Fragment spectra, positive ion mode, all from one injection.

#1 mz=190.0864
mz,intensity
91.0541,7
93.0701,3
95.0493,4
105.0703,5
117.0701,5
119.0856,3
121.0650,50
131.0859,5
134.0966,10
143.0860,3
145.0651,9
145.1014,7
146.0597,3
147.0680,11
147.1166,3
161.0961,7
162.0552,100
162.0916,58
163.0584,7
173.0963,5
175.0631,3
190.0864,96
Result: Fragments: 162.0916 C10H12NO+, 162.0552 C9H8NO2+, 121.0650 C8H9O+. Tentative composition C11H12NO2+. Confidence 0.70. Observed at 3.1 min.

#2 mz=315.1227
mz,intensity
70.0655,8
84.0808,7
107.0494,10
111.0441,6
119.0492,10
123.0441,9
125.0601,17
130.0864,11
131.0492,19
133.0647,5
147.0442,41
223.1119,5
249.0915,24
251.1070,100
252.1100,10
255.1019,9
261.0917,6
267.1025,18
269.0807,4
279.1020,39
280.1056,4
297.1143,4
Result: Ion C18H19O5+, likely [M+H]+ of C18H18O5; structure open. Confidence 0.83. Observed at 2.9 min.

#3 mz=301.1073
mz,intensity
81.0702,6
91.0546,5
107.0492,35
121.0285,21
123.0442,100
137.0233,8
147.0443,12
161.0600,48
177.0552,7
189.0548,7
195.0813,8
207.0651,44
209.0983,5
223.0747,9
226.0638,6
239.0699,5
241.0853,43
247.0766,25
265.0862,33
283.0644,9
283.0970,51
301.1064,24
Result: Ion C17H17O5+, likely [M+H]+ of C17H16O5; structure open. Confidence 0.90. Observed at 3.0 min.

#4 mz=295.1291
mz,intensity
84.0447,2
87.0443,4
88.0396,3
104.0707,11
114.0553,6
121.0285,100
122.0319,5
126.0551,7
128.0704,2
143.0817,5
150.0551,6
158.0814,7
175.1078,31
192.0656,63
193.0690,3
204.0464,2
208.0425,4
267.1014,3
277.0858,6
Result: Fragments: 192.0656 C10H10NO3+, 175.1078 C7H15N2O3+, 121.0285 C7H5O2+, 104.0707 C4H10NO2+. Ion C14H19N2O5+, likely [M+H]+ of C14H18N2O5; structure open. Confidence 1.00. Observed at 2.1 min.

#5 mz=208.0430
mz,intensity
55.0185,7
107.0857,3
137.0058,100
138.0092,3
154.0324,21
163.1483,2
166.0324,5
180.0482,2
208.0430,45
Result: Main product ions: 166.0324 C8H8NOS+, 154.0324 C7H8NOS+, 137.0058 C7H5OS+, 55.0185 C3H3O+. Tentative composition C10H10NO2S+. Confidence 0.63. Observed at 3.1 min.

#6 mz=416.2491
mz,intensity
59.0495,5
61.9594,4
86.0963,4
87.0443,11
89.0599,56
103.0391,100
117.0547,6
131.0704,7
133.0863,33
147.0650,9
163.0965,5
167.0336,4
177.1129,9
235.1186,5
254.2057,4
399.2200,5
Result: Ion C17H38NO10+, likely [M+NH4]+ of C17H34O10; structure open. Confidence 0.93. Observed at 2.7 min.
Candidates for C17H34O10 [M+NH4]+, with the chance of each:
COC(=O)COCCOCCOCCOCCOCCOCCOCCO (0.37)
O=C(O)CCOCCOCCOCCOCCOCCOCCOCCO (0.07)
not listed (0.56)

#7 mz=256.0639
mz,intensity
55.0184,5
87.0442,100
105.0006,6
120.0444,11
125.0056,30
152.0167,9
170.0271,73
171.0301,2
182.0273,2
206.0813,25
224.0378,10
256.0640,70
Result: Ion C11H14NO4S+, likely [M+H]+ of C11H13NO4S; structure open. Confidence 0.89. Observed at 2.5 min.
Candidates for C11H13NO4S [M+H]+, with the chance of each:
COC(=O)CCSc1cc(C(=O)O)cc(C)n1 (0.07)
COC(=O)CCSc1ccc(C(=O)O)c(C)n1 (0.04)
3-[(2-methoxycarbonyl-4-pyridinyl)sulfanyl]butanoic acid, COC(=O)c1cc(SC(C)CC(=O)O)ccn1 (0.03)
not listed (0.86)

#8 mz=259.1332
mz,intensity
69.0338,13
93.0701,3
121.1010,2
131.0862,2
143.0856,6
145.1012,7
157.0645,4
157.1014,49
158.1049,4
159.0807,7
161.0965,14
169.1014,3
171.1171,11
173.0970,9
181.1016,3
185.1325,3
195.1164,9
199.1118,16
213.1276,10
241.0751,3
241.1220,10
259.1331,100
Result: Ion formula C16H19O3+; adduct and structure open. Confidence 0.99. Observed at 3.5 min.

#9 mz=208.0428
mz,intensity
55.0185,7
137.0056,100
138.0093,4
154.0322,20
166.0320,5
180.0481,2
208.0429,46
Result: Tentative composition C10H10NO2S+. Confidence 0.63. Observed at 2.5 min.

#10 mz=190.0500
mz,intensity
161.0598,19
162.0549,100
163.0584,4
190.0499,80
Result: Ion C10H8NO3+, likely [M+H]+ of C10H7NO3; structure open. Confidence 0.96. Observed at 2.3 min.
Candidates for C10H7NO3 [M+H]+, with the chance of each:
Kynurenic acid, O=C(O)c1cc(=O)c2ccccc2[nH]1 (0.41)
(8-hydroxyquinolin-2-yl) formate, O=COc1ccc2cccc(O)c2n1 (0.04)
8-hydroxy-2-quinolinecarboxylic acid, O=C(O)c1ccc2cccc(O)c2n1 (0.03)
not listed (0.52)

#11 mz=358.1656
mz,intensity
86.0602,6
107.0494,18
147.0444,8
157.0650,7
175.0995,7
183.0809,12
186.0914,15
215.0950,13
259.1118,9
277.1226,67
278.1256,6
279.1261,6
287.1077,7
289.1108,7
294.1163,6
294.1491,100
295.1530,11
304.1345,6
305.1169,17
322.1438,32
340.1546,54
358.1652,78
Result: Ion formula C20H24NO5+; adduct and structure open. Confidence 0.91. Observed at 2.8 min.

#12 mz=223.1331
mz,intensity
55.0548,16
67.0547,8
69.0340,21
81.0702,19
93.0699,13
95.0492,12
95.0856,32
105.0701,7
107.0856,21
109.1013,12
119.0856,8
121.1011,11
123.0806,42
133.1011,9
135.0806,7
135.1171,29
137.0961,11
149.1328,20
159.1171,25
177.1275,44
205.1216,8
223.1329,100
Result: Ion C13H19O3+, likely [M+H]+ of C13H18O3; structure open. Confidence 0.70. Observed at 3.3 min.

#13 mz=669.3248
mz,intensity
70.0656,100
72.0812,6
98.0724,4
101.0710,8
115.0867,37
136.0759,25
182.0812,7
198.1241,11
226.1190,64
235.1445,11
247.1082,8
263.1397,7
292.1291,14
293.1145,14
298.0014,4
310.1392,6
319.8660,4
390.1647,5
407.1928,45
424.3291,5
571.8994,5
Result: Peaks explained: 226.1190 C10H16N3O3+, 70.0656 C4H8N+. Ion C33H45N6O9+, likely [M+H]+ of C33H44N6O9; structure open. Class: Polypeptides. Confidence 0.99. Observed at 2.9 min.
Candidates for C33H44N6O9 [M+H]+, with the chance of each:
CC(C)C(N)C(=O)NC(Cc1ccc(O)cc1)C(=O)N1CCCC1C(=O)NC(CCC(N)=O)C(=O)NC(Cc1ccc(O)cc1)C(=O)O (in silico) (0.20)
not listed (0.80)

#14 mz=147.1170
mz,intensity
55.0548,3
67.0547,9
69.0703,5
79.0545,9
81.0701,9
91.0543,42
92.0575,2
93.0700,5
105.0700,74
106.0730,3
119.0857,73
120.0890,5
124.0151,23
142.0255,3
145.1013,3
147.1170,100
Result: Fragment formulas: 119.0857 C9H11+, 105.0700 C8H9+. Ion formula C11H15+; adduct and structure open. Confidence 1.00. Observed at 3.3 min.

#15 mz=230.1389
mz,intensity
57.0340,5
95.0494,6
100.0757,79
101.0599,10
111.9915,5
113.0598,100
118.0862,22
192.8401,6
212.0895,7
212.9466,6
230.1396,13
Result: Fragments: 118.0862 C5H12NO2+, 113.0598 C6H9O2+, 100.0757 C5H10NO+. Ion formula C11H20NO4+; adduct and structure open. Confidence 1.00. Observed at 2.0 min.

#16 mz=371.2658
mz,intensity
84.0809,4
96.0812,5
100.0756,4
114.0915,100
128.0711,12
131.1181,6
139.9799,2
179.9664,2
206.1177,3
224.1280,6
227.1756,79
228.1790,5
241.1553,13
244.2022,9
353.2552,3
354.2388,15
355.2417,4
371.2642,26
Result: Ion C18H35N4O4+, likely [M+H]+ of C18H34N4O4; structure open. Class: Fatty Acyls. Confidence 0.96. Observed at 2.2 min.
Candidates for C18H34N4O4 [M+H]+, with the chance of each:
NC(=O)CCCCCNC(=O)CCCCCNC(=O)CCCCC(N)=O (in silico) (0.22)
not listed (0.78)

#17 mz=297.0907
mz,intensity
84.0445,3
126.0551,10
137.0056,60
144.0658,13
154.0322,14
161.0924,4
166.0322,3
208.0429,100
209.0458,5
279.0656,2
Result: Ion C13H17N2O4S+, likely [M+H]+ of C13H16N2O4S; structure open. Confidence 0.86. Observed at 2.5 min.
Candidates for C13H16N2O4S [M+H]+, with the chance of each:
O=C(O)CCNC(=O)CCNC(=S)c1ccc(O)cc1 (in silico) (0.14)
not listed (0.86)

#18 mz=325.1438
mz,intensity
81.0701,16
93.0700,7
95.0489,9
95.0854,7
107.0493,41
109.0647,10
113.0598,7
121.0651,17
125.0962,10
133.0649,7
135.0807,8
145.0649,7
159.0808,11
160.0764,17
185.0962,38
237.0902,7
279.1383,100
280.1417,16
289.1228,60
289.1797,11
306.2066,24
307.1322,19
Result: Ion formula C20H21O4+; adduct and structure open. Confidence 0.99. Observed at 3.3 min.

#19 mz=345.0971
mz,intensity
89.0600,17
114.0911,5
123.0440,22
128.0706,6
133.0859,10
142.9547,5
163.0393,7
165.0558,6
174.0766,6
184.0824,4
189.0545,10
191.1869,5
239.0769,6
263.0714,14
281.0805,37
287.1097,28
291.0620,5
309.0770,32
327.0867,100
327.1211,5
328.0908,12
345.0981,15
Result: Ion C18H17O7+, likely [M+H]+ of C18H16O7; structure open. Confidence 0.90. Observed at 2.3 min.

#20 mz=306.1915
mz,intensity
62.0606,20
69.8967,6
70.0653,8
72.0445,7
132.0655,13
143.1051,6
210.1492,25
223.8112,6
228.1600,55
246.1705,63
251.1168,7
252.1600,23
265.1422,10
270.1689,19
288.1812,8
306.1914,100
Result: Ion C14H28NO6+, likely [M+H]+ of C14H27NO6; structure open. Confidence 0.98. Observed at 2.2 min.

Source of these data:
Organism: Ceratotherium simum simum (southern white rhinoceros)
Instrument: Q Exactive
Preparation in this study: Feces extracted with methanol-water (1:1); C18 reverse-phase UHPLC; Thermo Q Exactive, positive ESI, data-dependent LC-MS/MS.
Latitude and longitude as deposited: 32.88 N, 117.23 W
Material: feces
Setting: zoo
Health: healthy
Extract: methanol-water (1:1)
Method: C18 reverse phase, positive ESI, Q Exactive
Sex: female
Project: SD Zoo - Rhino fecal samples 2019
Tags: Rhino, fecal
